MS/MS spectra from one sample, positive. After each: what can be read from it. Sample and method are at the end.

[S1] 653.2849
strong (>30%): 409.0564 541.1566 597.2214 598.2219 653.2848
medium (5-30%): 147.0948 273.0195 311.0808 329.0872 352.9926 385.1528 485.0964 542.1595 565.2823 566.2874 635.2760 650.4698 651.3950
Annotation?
Ion C36H40F3N2O6+; neutral C36H39F3N2O6, RDBE 17; structure open. Retention time: 5.4 min.
Assigned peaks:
m/z 311.0808 C20H11N2O2+
m/z 385.1528 C22H20F3N2O+
m/z 409.0564 C22H10F3NO4+•
m/z 485.0964 C24H16F3N2O6+
m/z 541.1566 C28H24F3N2O6+
m/z 566.2874 C34H39F3NO3+ (loss of C2HNO3)
m/z 597.2214 C32H32F3N2O6+ (loss of C4H8)
m/z 653.2848 C36H40F3N2O6+ precursor

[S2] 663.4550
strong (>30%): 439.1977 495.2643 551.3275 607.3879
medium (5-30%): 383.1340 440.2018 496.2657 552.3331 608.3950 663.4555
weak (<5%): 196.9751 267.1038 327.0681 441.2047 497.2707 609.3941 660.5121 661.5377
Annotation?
[M+H]+ of Tris(2,4-di-tert-butylphenyl)phosphate (C42H63O4P); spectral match. CC(C)(C)c1ccc(OP(=O)(Oc2ccc(C(C)(C)C)cc2C(C)(C)C)Oc2ccc(C(C)(C)C)cc2C(C)(C)C)c(C(C)(C)C)c1. Retention time: 8.0 min.
Assigned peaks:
m/z 495.2643 C30H40O4P+
m/z 551.3275 C34H48O4P+
m/z 663.4555 C42H64O4P+ precursor

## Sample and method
Sample origin: Lyngbya sp.
MS platform: impact HD
Study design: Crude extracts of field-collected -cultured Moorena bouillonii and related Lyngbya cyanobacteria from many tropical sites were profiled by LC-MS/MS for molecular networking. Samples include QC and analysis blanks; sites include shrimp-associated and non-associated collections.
Setting: Panama
Extract: dichloromethane-methanol (2:1)
Material: cyanobacterial biomass
Project: Moorena bouillonii extracts
Keywords: Cyanobacterium, Moorena bouillonii
